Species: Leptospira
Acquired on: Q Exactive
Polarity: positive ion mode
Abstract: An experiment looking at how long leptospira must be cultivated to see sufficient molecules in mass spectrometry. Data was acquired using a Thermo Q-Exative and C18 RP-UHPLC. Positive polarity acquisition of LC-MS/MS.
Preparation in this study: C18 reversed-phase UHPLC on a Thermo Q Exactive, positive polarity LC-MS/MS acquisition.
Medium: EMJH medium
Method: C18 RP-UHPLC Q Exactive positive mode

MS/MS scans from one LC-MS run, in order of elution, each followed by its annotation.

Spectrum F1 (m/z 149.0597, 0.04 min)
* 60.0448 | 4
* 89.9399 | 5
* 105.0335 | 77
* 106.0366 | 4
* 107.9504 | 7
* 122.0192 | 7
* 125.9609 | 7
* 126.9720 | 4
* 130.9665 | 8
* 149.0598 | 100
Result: C9H9O2+; most likely C9H8O2 as [M+H]+. No structure assigned. Confidence 0.91.
Ranked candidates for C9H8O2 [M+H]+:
  Vinyl benzoate, C=COC(=O)c1ccccc1: 0.20
  Cinnamic acid, O=C(O)C=Cc1ccccc1: 0.07
  none of these: 0.73

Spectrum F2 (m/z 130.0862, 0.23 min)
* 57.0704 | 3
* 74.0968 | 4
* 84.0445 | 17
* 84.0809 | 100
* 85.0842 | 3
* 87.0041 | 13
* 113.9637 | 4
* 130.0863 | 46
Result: Putatively Pipecolic acid (C6H11NO2, [M+H]+): O=C(O)C1CCCCN1

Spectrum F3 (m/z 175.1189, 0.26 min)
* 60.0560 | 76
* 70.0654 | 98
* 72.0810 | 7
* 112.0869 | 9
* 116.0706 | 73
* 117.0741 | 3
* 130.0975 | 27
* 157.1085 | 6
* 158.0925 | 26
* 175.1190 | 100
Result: Level 2: Arginine | C6H14N4O2 | [M+H]+ | N=C(N)NCCCC(N)C(=O)O. Compound class: Carboxylic acids and derivatives.

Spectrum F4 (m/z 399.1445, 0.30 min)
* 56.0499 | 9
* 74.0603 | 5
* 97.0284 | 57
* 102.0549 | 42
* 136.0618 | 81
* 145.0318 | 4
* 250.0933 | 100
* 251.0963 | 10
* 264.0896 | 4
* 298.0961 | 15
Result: S-adenosyl-L-methionine, C15H22N6O5S, [M+H]+, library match (level 2). SMILES Nc1ncnc2c1ncn2C1OC(C[S+](C)CCC(N)C(=O)[O-])C(O)C1O

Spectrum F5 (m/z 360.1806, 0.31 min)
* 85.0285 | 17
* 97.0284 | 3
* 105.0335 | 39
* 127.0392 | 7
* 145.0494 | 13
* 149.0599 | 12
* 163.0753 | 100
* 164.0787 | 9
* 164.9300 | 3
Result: Composition C20H26NO5+; not identified further. Likely class: Benzene and substituted derivatives. Confidence 0.99.

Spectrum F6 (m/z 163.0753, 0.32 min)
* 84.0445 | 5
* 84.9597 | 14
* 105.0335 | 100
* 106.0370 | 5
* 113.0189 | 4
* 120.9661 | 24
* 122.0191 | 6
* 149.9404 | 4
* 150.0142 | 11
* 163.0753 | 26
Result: Composition C10H11O2+; not identified further. May be an in-source fragment. Confidence 0.99.

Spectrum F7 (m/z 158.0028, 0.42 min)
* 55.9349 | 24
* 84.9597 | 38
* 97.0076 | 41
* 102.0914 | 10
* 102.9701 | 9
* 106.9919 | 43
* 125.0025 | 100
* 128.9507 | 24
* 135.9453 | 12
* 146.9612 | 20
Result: Unknown.

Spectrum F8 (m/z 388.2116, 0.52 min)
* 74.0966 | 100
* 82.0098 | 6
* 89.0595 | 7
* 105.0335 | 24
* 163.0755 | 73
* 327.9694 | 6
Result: Composition C22H30NO5+; not identified further. Confidence 0.90.

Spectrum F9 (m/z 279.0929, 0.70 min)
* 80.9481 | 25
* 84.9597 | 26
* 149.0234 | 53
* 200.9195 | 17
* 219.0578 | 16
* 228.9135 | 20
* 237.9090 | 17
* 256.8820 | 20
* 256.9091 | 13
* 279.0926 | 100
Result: Unknown.

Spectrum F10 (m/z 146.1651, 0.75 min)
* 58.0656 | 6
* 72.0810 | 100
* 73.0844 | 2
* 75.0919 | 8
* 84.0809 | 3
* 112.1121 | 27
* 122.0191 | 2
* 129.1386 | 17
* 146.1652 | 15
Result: [M+H]+ of spermidine (C7H19N3); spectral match. NCCCCNCCCN No standard was run, so an isomer is possible. Compound class: Organic nitrogen compounds > Organonitrogen compounds.

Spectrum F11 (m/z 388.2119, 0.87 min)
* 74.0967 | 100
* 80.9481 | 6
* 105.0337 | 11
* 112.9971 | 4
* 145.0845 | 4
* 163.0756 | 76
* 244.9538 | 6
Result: Composition C22H30NO5+; not identified further. Confidence 0.90.

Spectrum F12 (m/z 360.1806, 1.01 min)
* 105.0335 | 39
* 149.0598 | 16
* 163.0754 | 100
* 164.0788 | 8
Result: Composition C20H26NO5+; not identified further. Likely class: Benzene and substituted derivatives. Confidence 0.92.

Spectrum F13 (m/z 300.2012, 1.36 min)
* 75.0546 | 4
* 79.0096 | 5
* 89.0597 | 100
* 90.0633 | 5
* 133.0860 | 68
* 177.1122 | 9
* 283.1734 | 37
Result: Hexaethylene glycol, OCCOCCOCCOCCOCCOCCO; C12H26O7, [M+NH4]+. No standard was run. Likely class: Organooxygen compounds. Confidence 0.94.
Ranked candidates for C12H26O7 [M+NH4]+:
  Hexaethylene glycol, OCCOCCOCCOCCOCCOCCO: 0.94
  none of these: 0.06

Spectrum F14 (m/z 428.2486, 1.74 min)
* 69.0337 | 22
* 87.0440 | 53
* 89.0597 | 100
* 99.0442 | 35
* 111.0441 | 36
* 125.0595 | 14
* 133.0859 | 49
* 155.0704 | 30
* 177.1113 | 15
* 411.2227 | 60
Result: C18H38NO10+; most likely C18H34O10 as [M+NH4]+. No structure assigned. Confidence 0.97.

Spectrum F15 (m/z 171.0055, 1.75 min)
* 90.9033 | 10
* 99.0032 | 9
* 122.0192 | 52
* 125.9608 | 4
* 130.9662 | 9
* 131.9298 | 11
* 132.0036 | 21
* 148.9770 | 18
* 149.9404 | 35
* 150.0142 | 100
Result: Unassigned.

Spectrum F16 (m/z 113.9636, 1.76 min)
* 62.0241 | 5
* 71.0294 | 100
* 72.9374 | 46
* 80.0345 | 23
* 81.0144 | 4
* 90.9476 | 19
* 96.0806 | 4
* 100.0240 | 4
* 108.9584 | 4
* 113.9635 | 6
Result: No annotation.

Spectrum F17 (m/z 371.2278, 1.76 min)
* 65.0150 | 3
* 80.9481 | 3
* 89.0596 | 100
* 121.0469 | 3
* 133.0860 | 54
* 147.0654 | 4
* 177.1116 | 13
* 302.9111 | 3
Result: Octaethylene glycol, OCCOCCOCCOCCOCCOCCOCCOCCO; C16H34O9, [M+H]+. No standard was run. Confidence 0.91.
Ranked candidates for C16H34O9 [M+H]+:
  Octaethylene glycol, OCCOCCOCCOCCOCCOCCOCCOCCO: 0.91
  none of these: 0.09

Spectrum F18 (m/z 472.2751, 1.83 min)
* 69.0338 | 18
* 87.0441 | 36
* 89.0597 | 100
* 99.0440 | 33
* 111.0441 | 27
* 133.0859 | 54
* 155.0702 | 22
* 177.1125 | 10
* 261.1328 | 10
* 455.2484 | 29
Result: C20H42NO11+; most likely C20H38O11 as [M+NH4]+. No structure assigned. Confidence 0.96.
Ranked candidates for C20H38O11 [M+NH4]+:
  OCCOCCOCCOCCOC1COC2C(OCCOCCOCCO)COC12 (in silico): 0.12
  OCCOCCOCCOCCOC=COC=COCCOCCOCCOCCO (in silico): 0.03
  none of these: 0.85

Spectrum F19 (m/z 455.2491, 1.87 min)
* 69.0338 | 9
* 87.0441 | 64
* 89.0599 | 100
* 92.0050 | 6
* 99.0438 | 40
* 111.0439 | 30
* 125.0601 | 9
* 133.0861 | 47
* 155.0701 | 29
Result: Composition C20H39O11+; not identified further. Confidence 0.94.

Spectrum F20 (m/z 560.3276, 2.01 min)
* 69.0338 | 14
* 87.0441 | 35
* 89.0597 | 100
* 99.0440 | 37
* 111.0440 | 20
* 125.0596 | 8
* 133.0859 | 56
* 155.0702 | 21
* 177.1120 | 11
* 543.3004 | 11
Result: C24H50NO13+; most likely C24H46O13 as [M+NH4]+. No structure assigned. Confidence 0.98.
